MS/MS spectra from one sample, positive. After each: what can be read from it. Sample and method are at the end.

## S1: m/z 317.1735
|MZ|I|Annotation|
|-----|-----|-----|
|55.0185|6|C3H3O+|
|109.1010|5|C8H13+|
|113.0597|77|C6H9O2+|
|189.0547|17|C11H9O3+|
|215.0709|6|C13H11O3+|
|229.0853|37|C14H13O3+|
|257.0805|80||
|258.0824|6||
|259.0620|7||
|271.1681|100|C18H23O2+|
|272.1683|22||
|275.0901|8||
|299.1644|37|C19H23O3+|
|317.1721|34|C19H25O4+ precursor|
Annotation: Ion formula C19H25O4+; adduct and structure open. Retention 9.1 min.

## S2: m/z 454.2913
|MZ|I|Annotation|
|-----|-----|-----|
|62.0606|6|C2H8NO+|
|81.0704|6|C6H9+|
|83.0859|4|C6H11+|
|95.0856|7|C7H11+|
|98.9843|4||
|109.1013|5|C8H13+|
|123.1163|3||
|155.0097|12|C3H8O5P+|
|282.2789|8|C18H36NO+|
|313.2721|100|C19H37O3+|
|314.2758|15||
|339.2877|18||
|340.2932|4||
|435.3055|3||
Annotation: lysophosphatidylethanolamine; LPE 16:0; C21H44NO7P; [M+H]+. Retention 9.3 min.

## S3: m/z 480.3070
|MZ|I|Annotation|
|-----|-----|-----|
|67.0548|8|C5H7+|
|69.0704|13|C5H9+|
|81.0703|14|C6H9+|
|83.0859|8|C6H11+|
|93.0702|5|C7H9+|
|95.0856|13|C7H11+|
|97.1012|9|C7H13+|
|109.1011|9|C8H13+|
|121.1011|11|C9H13+|
|135.1171|11|C10H15+|
|149.1322|7|C11H17+|
|308.2929|4|C20H38NO+|
|339.2877|100|C21H39O3+|
|340.2904|13||
Annotation: Level 3: LPE 18:1 | C23H46NO7P | [M+H]+. The chain is known only by its carbons and double bonds. Retention 9.3 min.

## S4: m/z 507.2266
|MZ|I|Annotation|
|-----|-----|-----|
|79.0545|1||
|91.0544|2||
|105.0335|43|C7H5O+ benzoyl|
|117.0697|22|C9H9+|
|122.0596|7|C7H8NO+ from *NC(=O)c1ccccc1|
|134.0958|7|C9H12N+|
|224.1063|16|C15H14NO+ from *C(Cc1ccccc1)NC(=O)c1ccccc1|
|238.1216|100|C16H16NO+ from *CC(Cc1ccccc1)NC(=O)c1ccccc1|
|239.1046|2||
|239.1254|12||
|256.1317|10|C16H18NO2+|
|257.1348|1||
Annotation: Level 2: Asperphenamate | C32H30N2O4 | [M+H]+ | O=C(NC(COC(=O)C(Cc1ccccc1)NC(=O)c1ccccc1)Cc1ccccc1)c1ccccc1. Retention 9.4 min.

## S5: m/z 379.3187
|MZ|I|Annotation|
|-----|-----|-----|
|57.0705|28||
|67.0548|66|C5H7+|
|69.0704|25||
|81.0703|90|C6H9+|
|83.0860|30|C6H11+|
|93.0701|38|C7H9+|
|95.0857|100|C7H11+|
|107.0858|34|C8H11+|
|109.1013|37|C8H13+|
|121.1010|55|C9H13+|
|135.1169|24|C10H15+|
|149.1320|39|C11H17+|
|361.3081|70|C24H41O2+|
|379.3176|26|C24H43O3+ precursor|
Annotation: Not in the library, but it fragments like FA 20:2 offset by +70.0419 = +C4H6O. So [M+H]+ of C24H42O3. The scaffold is a hypothesis. Retention 9.5 min.

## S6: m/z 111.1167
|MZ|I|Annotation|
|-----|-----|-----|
|55.0548|34|C4H7+|
|67.0547|9|C5H7+|
|69.0337|9||
|69.0704|100|C5H9+|
|70.0297|6||
|82.0528|11||
|83.0495|10||
|83.0606|13||
|88.0044|15||
|91.0548|7||
|93.0701|30||
|97.0097|8||
Annotation: Ion formula C8H15+; adduct and structure open. Possibly formed in the source. Retention 9.6 min.

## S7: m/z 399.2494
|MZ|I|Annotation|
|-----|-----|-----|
|55.0550|48|C4H7+|
|55.0571|6||
|57.0705|92|C4H9+|
|67.0548|22||
|81.0703|35||
|83.0860|48|C6H11+|
|95.0858|45||
|98.9842|50|H4O4P+|
|101.0962|28|C6H13O+|
|109.1013|20||
|123.1174|17||
|124.9995|9|C2H6O4P+|
|143.0104|30|C2H8O5P+|
|199.0723|100|C6H16O5P+|
Annotation: Level 3: C18H39O7P | [M+H]+ | Tri(butoxyethyl)phosphate or isomer | CCCCOCCOP(=O)(OCCOCCCC)OCCOCCCC. Retention 9.6 min.

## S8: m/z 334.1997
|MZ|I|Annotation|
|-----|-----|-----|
|57.0705|1||
|68.9023|1||
|95.0859|1||
|148.8158|1||
|161.0596|1||
|162.0544|4||
|176.0704|21|C10H10NO2+|
|183.1942|1||
|264.1524|1||
|274.1804|2||
|288.1949|100|C18H26NO2+|
|289.1991|12||
|334.2018|2|C19H28NO4+ precursor|
Annotation: Likely formula C19H27NO4 ([M+H]+, ion C19H28NO4+). Retention 9.7 min.

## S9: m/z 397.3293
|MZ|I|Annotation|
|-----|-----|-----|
|57.0706|65||
|67.0548|72|C5H7+|
|69.0704|26||
|79.0546|27|C6H7+|
|81.0703|100|C6H9+|
|93.0703|50|C7H9+|
|95.0857|98|C7H11+|
|97.1013|25|C7H13+|
|107.0858|44|C8H11+|
|109.1013|57|C8H13+|
|121.1011|63|C9H13+|
|135.1165|49|C10H15+|
|149.1323|60|C11H17+|
|361.3075|65||
Annotation: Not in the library, but it fragments like FA 20:2 offset by +88.0524 = +C4H8O2. So [M+H]+ of C24H44O4. The scaffold is a hypothesis. Retention 9.7 min.

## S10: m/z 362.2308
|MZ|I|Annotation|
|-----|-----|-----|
|67.0547|16|C5H7+|
|81.0702|25|C6H9+|
|93.0698|11|C7H9+|
|95.0858|26|C7H11+|
|109.1013|13|C8H13+|
|121.1010|13|C9H13+|
|161.0596|11|C10H9O2+|
|225.2209|9|C15H29O+|
|288.1946|22|C18H26NO2+|
|300.1947|68|C19H26NO2+|
|301.1996|10||
|316.2264|17|C20H30NO2+|
|344.2203|100|C21H30NO3+|
|345.2221|19||
Annotation: Ion formula C21H32NO4+; adduct and structure open. Retention 9.7 min.

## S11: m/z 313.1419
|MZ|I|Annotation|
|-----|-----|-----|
|67.0547|14|C5H7+|
|81.0702|20|C6H9+|
|91.0544|100|C7H7+|
|92.0577|4||
|95.0857|21|C7H11+|
|107.0858|3||
|109.1012|7|C8H13+|
|123.1166|3||
|135.1165|4||
|137.1322|3||
|149.0228|43|C8H5O3+|
|159.1168|3||
|173.1314|4||
|279.2320|3||
Annotation: Ion formula C19H21O4+; adduct and structure open. Retention 9.7 min.

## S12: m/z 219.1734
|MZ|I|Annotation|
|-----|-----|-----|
|59.9945|4||
|78.9158|4||
|81.0701|6|C6H9+|
|110.0622|4||
|123.0807|5|C8H11O+|
|137.0959|26|C9H13O+|
|149.0957|32|C10H13O+|
|160.1325|5||
|177.9355|5||
|203.9826|5||
|219.1737|100|C15H23O+ precursor|
Annotation: Ion formula C15H23O+; adduct and structure open. Retention 9.9 min.
Ranked candidates for C15H22O [M+H]+: 27% Dehydrofukinone, CC(C)=C1CC2(C)C(=CC1=O)CCCC2C; 5% Swartzianin B, CC1C(=O)C=C2C1CC(C)(C)CC1CC21C; 68% not listed

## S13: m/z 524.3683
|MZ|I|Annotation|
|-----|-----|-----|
|72.9225|2||
|75.0270|2||
|86.0970|11|C5H12N+|
|104.1070|76|C5H14NO+|
|111.0804|3||
|184.0727|100|C5H15NO4P+|
|185.0770|3||
|212.9264|2||
|331.0672|3||
|333.0007|3||
|341.3043|5|C21H41O3+|
|342.8002|3||
|354.6883|3||
|358.3372|3||
Annotation: Fragments are those of a lysophosphatidylcholine. Mass fits LPC 18:0, C26H54NO7P, as [M+H]+. Retention 9.9 min.

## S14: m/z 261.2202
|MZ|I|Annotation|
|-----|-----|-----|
|67.0547|20|C5H7+|
|79.0546|29|C6H7+|
|81.0703|39|C6H9+|
|93.0700|64|C7H9+|
|95.0857|33|C7H11+|
|107.0857|51|C8H11+|
|121.1008|45|C9H13+|
|135.1165|53|C10H15+|
|149.0596|29||
|149.1324|44|C11H17+|
|161.1322|21|C12H17+|
|163.1477|29|C12H19+|
|243.2089|49||
|261.2207|100|C18H29O+ precursor|
Annotation: Ion formula C18H29O+; adduct and structure open. Retention 10.0 min.

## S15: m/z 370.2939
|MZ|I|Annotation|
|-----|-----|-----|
|67.0548|68||
|79.0546|39|C6H7+|
|81.0703|100|C6H9+|
|93.0701|59|C7H9+|
|95.0857|84|C7H11+|
|107.0856|48|C8H11+|
|109.1012|61|C8H13+|
|121.1010|67|C9H13+|
|135.1165|66|C10H15+|
|149.0593|32||
|149.1321|50|C11H17+|
|159.1163|29|C12H15+|
|173.1321|40|C13H17+|
|261.2204|86|C18H29O+|
Annotation: C21H36O4, [M+NH4]+: MG 18:3 or an isomer (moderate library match). Double-bond position and branching are not determined. Retention 10.0 min.

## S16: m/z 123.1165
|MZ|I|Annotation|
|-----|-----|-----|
|67.0547|23|C5H7+|
|79.0184|49||
|79.0546|52|C6H7+|
|80.0499|11||
|81.0702|100|C6H9+|
|95.0500|16||
|95.0859|22|C7H11+|
|96.0446|50||
|98.0467|11||
|103.0563|10||
|123.1170|70|C9H15+ precursor|
Annotation: Ion formula C9H15+; adduct and structure open. Retention 10.1 min.

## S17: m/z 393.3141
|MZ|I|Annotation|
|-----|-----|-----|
|57.0705|25|C4H9+|
|69.0704|100|C5H9+|
|81.0702|25|C6H9+|
|83.0858|28|C6H11+|
|95.0858|27|C7H11+|
|149.0232|40||
|157.1012|30|C12H13+|
|209.1326|31|C16H17+|
|223.1477|36|C17H19+|
|249.1629|84|C19H21+|
|250.1691|52||
|251.1783|48|C19H23+|
|267.1732|23|C19H23O+|
|375.3029|70|C28H39+|
Annotation: Ion formula C28H41O+; adduct and structure open. Retention 10.2 min.

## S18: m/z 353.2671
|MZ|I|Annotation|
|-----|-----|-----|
|67.0547|49|C5H7+|
|81.0702|75|C6H9+|
|93.0701|41|C7H9+|
|95.0857|65|C7H11+|
|107.0855|34|C8H11+|
|109.1012|40|C8H13+|
|121.1010|42|C9H13+|
|123.1165|22|C9H15+|
|135.1163|44|C10H15+|
|149.1319|38|C11H17+|
|159.1163|24|C12H15+|
|173.1319|24|C13H17+|
|243.2101|31|C18H27+|
|261.2203|100|C18H29O+|
Annotation: Lipid MG 18:3 (C21H36O4, [M+H]+); chains and positions are not fixed. Retention 10.2 min.

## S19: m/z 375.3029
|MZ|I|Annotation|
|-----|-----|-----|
|57.0705|6|C4H9+|
|69.0704|38|C5H9+|
|81.0702|7|C6H9+|
|83.0860|22|C6H11+|
|95.0858|7|C7H11+|
|157.1012|19|C12H13+|
|195.1172|11|C15H15+|
|209.1325|15|C16H17+|
|223.1482|20|C17H19+|
|235.1479|6|C18H19+|
|249.1630|71|C19H21+|
|250.1707|47|C19H22+•|
|251.1783|48|C19H23+|
|375.3032|100|C28H39+ precursor|
Annotation: Ion formula C28H39+; adduct and structure open. Retention 10.2 min.

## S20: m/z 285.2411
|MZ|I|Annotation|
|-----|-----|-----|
|57.0340|22|C3H5O+|
|57.0706|61|C4H9+|
|67.0547|22|C5H7+|
|69.0703|30|C5H9+|
|71.0860|51|C5H11+|
|75.0266|40||
|81.0703|44|C6H9+|
|83.0859|20|C6H11+|
|85.1015|24|C6H13+|
|93.0370|19||
|95.0858|71|C7H11+|
|109.1013|44|C8H13+|
|229.2155|20|C14H29O2+|
|285.2416|100|C17H33O3+ precursor|
Annotation: Ion formula C17H33O3+; adduct and structure open. Likely class: Glycerolipids. Retention 10.3 min.

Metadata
Listed for the study as a whole: Bacteria, Fungi
Mass spectrometer: Q Exactive Plus
Sample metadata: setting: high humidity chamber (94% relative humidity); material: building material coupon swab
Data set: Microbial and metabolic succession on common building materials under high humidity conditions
